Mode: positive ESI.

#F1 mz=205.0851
67.0508, 13
77.0393, 17 [C6H5+ loss of C6H8O3]
87.0451, 100 [C4H7O2+ loss of C8H6O]
91.0546, 15 [C7H7+ loss of C5H6O3]
93.0693, 42 [C7H9+ loss of C5H4O3]
121.0309, 39
121.1008, 22 [C9H13+ loss of C3O3]
135.1142, 14
149.0215, 58
189.1071, 22
Best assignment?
The ion is C12H13O3+. Confidence 0.96. tR 1780 s.

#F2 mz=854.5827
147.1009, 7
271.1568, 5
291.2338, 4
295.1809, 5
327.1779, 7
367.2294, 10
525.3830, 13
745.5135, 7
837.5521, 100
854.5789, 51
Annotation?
No annotation. tR 1818 s.

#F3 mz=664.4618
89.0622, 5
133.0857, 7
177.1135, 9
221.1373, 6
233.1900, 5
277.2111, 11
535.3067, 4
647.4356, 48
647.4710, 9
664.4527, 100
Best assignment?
Not annotated. tR 1837 s.

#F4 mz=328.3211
70.0689, 6
75.0303, 5
98.9800, 17
98.9907, 8
152.0611, 14
286.2297, 7
310.3105, 100 [C20H40NO+ loss of H2O]
What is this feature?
The ion is C20H42NO2+. Confidence 1.00. tR 1843 s.

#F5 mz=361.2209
68.9973, 26 [C3HO2+]
111.0076, 19 [C5H3O3+]
129.0193, 100 [C5H5O4+]
139.0041, 19
185.0804, 59 [C9H13O4+ loss of C9H20O3]
206.9667, 15
What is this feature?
Tributyl citrate, C18H32O7, [M+H]+, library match (level 2). SMILES CCCCOC(=O)CC(O)(CC(=O)OCCCC)C(=O)OCCCC. Class: Organic acids and derivatives / Carboxylic acids and derivatives. tR 1864 s.

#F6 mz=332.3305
58.0678, 11
65.0411, 3
91.0552, 49 [C7H7+]
240.2685, 53 [C16H34N+ loss of C7H8]
332.3314, 100 [C23H42N+ precursor]
What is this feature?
Benzyl-dimethyl-tetradecylammonium, CCCCCCCCCCCCCC[N+](C)(C)Cc1ccccc1 or a close isomer (C23H42N, [M]+). Likely class: Benzene and substituted derivatives. Confidence 0.96. tR 1866 s.
Possible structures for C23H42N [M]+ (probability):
- Benzyl-dimethyl-tetradecylammonium, CCCCCCCCCCCCCC[N+](C)(C)Cc1ccccc1 (96%)
- something else (4%)

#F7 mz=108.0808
51.0228, 27 [C4H3+ loss of C3H7N]
53.0401, 8
65.0421, 6
78.0306, 20
79.0538, 41 [C6H7+ loss of CH3N]
80.0504, 14 [C5H6N+ loss of C2H4]
92.0494, 66 [C6H6N+ loss of CH4]
93.0568, 100 [C6H7N+•]
106.0644, 12
108.0809, 64 [C7H10N+ precursor]
What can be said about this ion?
C7H10N+; most likely C7H9N as [M+H]+. No structure assigned. Likely class: Pyridines and derivatives. Confidence 0.89. tR 1872 s.

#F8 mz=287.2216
55.0569, 9
69.0703, 16 [C5H9+]
81.0716, 10
93.0710, 9 [C7H9+ loss of C9H22O4]
97.0681, 10
97.1015, 11 [C7H13+ loss of C9H18O4]
121.1015, 19 [C9H13+ loss of C7H18O4]
139.1119, 44 [C9H15O+ loss of C7H16O3]
185.1165, 100 [C10H17O3+ loss of C6H14O]
217.8831, 8
Annotation?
C16H31O4+; most likely C16H30O4 as [M+H]+. No structure assigned. Likely class: Fatty Acyls. Confidence 0.96. tR 1922 s.

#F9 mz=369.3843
324.3260, 100 [C21H42NO+ loss of C2H7N]
Annotation?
The ion is C23H49N2O+. Confidence 0.98. tR 1923 s.
Possible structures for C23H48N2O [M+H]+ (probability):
- Stearamidopropyl dimethylamine, CCCCCCCCCCCCCCCCCC(=O)NCCCN(C)C (30%)
- N-[3-(dimethylamino)propyl]-16-methylheptadecanamide, CC(C)CCCCCCCCCCCCCCC(=O)NCCCN(C)C (29%)
- N-[1-(dimethylamino)propan-2-yl]octadecanamide, CCCCCCCCCCCCCCCCCC(=O)NC(C)CN(C)C (8%)
- something else (33%)

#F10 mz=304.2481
55.0579, 26
58.0670, 9
69.0711, 100 [C5H9+]
91.0538, 44 [C7H7+]
109.0813, 7
111.1167, 96 [C8H15+ loss of C8H19NO4]
113.0560, 5
212.2389, 41 [C14H30N+ loss of C2H4O4]
Best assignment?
The ion is C16H34NO4+. Likely class: Carboxylic acids and derivatives. Confidence 1.00. tR 1929 s.

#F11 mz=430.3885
311.2952, 100 [C20H39O2+ loss of C5H13NO2]
Which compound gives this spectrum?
The ion is C25H52NO4+. Likely class: Fatty Acyls. Confidence 0.93. tR 1937 s.
Possible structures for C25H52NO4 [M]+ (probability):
- bis(2-hydroxyethyl)-methyl-(2-octadecanoyloxyethyl)azanium, CCCCCCCCCCCCCCCCCC(=O)OCC[N+](C)(CCO)CCO (36%)
- something else (64%)

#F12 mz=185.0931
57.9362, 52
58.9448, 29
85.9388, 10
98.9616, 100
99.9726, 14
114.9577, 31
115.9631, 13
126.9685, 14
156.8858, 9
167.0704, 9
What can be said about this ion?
Unassigned. tR 1946 s.

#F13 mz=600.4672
89.0593, 11 [C4H9O2+]
133.0879, 14
169.1913, 5
177.1101, 8
257.2358, 7
301.2745, 5 [C18H37O3+]
415.2663, 12
583.4125, 10
583.4439, 59 [C30H63O10+ loss of NH3]
600.4680, 100 [C30H66NO10+ precursor]
Annotation?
The ion is C30H66NO10+. Likely class: Organooxygen compounds. Confidence 0.98. tR 1948 s.

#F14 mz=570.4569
89.0613, 14
133.0846, 26
177.1143, 14 [C11H15NO+•]
221.1407, 5
283.1809, 5
371.2291, 100 [C16H35O9+ loss of C13H29N]
570.4548, 71 [C29H64NO9+ precursor]
Identity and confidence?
C29H64NO9+; most likely C29H60O9 as [M+NH4]+. No structure assigned. Confidence 0.95. tR 1983 s.
Possible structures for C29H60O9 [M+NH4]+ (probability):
- CCCCCCCCCCCC(C)OCCOCCOCCOCCOCCOCCOCCOCCO (23%)
- CCCCCCCCCCCCCOCCOCCOCCOCCOCCOCCOCCOCCO (6%)
- CCCCCCC(CCCCCC)OCCOCCOCCOCCOCCOCCOCCOCCO (in silico) (3%)
- something else (68%)

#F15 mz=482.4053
57.0744, 7
87.0489, 8
89.0610, 79
133.0850, 57
177.1125, 28
239.1351, 42
283.1581, 43
283.1743, 100 [C12H27O7+ loss of C13H29N]
465.3657, 19
Annotation?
The ion is C25H56NO7+. Likely class: Organooxygen compounds. Confidence 1.00. tR 1995 s.

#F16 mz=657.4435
196.1266, 17
196.1420, 7
214.1416, 12
427.2820, 21 [C22H39N2O6+]
468.3850, 9 [C31H50NO2+ loss of C2H11N3O7]
639.5352, 7
640.3774, 16
640.4203, 100 [C33H58N3O9+ loss of NH3]
657.4386, 22 [C33H61N4O9+ precursor]
Which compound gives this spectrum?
Best structure, with high confidence: Enniatin B, CC(C)C1OC(=O)C(C(C)C)N(C)C(=O)C(C(C)C)OC(=O)C(C(C)C)N(C)C(=O)C(C(C)C)OC(=O)C(C(C)C)N(C)C1=O (C33H57N3O9, [M+NH4]+). Likely class: Peptidomimetics. Confidence 0.96. tR 2001 s.
Possible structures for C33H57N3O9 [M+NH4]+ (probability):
- Enniatin B, CC(C)C1OC(=O)C(C(C)C)N(C)C(=O)C(C(C)C)OC(=O)C(C(C)C)N(C)C(=O)C(C(C)C)OC(=O)C(C(C)C)N(C)C1=O (96%)
- something else (4%)

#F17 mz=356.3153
55.0560, 8
69.0719, 10
83.0869, 9
97.1013, 8 [C7H13+]
135.1176, 10 [C10H15+]
267.9990, 8
275.2720, 26 [C20H35+ loss of CH7NO3]
293.2882, 27
310.3108, 100 [C20H40NO+ loss of CH2O2]
338.3475, 9
Annotation?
C21H42NO3+; most likely C21H41NO3 as [M+H]+. No structure assigned. Likely class: Carboxylic acids and derivatives. Confidence 0.93. tR 2006 s.

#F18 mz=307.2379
57.0744, 29
64.9795, 9
71.0888, 21
82.9890, 100 [H4O3P+]
204.9988, 5
What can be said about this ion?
C16H36O3P+; most likely C16H35O3P as [M+H]+. No structure assigned. Confidence 0.98. tR 2019 s.
Possible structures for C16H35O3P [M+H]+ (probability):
- bis(2-ethylhexyl) hydrogen phosphite, CCCCC(CC)COP(O)OCC(CC)CCCC (15%)
- CCCCCCCCO[PH](=O)OCCCCCCCC (6%)
- something else (79%)

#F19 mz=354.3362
67.0555, 36 [C5H7+]
81.0689, 43 [C6H9+]
83.0889, 25
95.0887, 46
97.1005, 47 [C7H13+]
103.0776, 28
155.1422, 68 [C10H19O+ loss of C12H25NO]
301.2956, 35
319.2953, 30
337.3103, 100 [C22H41O2+ loss of NH3]
Best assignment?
The ion is C22H44NO2+. Confidence 0.98. tR 2030 s.

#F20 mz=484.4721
88.0764, 1 [C4H10NO+]
102.0934, 1
227.1998, 4 [C14H27O2+]
228.2329, 15 [C14H30NO+]
255.2318, 17 [C16H31O2+]
256.2648, 14 [C16H34NO+]
283.2636, 21 [C18H35O2+]
284.2993, 6
482.9536, 1
484.4722, 100 [C30H62NO3+ precursor]
What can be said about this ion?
Best ion formula, uncertain: C30H62NO3+. Confidence 0.75. tR 2032 s.

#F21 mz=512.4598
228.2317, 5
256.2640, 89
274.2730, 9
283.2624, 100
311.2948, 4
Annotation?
No annotation. tR 2063 s.

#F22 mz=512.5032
228.2321, 3 [C14H30NO+]
256.2642, 49 [C16H34NO+]
274.2746, 4 [C16H36NO2+]
283.2635, 59 [C18H35O2+]
311.2938, 5 [C20H39O2+]
510.8601, 2
512.5032, 100 [C32H66NO3+ precursor]
Best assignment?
The ion is C32H66NO3+. Confidence 0.99. tR 2064 s.

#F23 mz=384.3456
55.0570, 10
57.0721, 9
69.0716, 14
83.0862, 13 [C6H11+]
95.0862, 10 [C7H11+]
135.1170, 12 [C10H15+]
149.1339, 11
303.3058, 36 [C22H39+ loss of CH7NO3]
321.3159, 43 [C22H41O+ loss of CH5NO2]
338.3422, 100 [C22H44NO+ loss of CH2O2]
Identity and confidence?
C23H46NO3+; most likely C23H45NO3 as [M+H]+. No structure assigned. Confidence 0.93. tR 2072 s.

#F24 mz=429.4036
303.3023, 13 [C17H39N2O2+ loss of C8H14O]
321.3145, 22 [C22H41O+ loss of C3H12N2O2]
338.3407, 100 [C22H44NO+ loss of C3H9NO2]
What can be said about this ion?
The ion is C25H53N2O3+. Confidence 0.97. tR 2073 s.

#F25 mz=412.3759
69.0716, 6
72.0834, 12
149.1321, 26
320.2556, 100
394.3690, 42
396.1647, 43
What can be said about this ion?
No annotation. tR 2081 s.

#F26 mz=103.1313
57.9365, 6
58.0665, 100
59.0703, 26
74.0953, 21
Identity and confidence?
Unknown. tR 2091 s.

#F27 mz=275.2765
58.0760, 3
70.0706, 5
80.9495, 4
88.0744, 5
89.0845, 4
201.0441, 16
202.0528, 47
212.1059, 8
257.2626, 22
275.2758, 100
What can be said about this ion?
No annotation. tR 2094 s.

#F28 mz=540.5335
88.0771, 1
256.2632, 24 [C16H34NO+]
274.2748, 2 [C16H36NO2+]
283.2628, 15 [C18H35O2+]
284.2927, 15
311.2950, 25 [C20H39O2+]
538.7829, 1
540.5341, 100 [C34H70NO3+ precursor]
Annotation?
The ion is C34H70NO3+. Confidence 0.99. tR 2098 s.

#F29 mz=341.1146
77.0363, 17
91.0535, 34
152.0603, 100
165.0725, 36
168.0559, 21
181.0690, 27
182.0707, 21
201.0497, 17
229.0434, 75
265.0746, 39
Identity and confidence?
Unassigned. tR 2136 s.

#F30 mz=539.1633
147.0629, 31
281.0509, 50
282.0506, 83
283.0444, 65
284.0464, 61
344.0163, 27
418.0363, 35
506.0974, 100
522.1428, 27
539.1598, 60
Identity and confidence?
No confident match or formula. tR 2169 s.

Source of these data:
Source given for the study: vinegar
Instrument: Agilent 5977B,  TripleTOF5600
This injection: material: commercial vinegar
Data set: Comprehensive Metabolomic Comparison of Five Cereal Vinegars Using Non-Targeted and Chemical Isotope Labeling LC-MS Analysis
Keywords: GC-MS, LC-MS
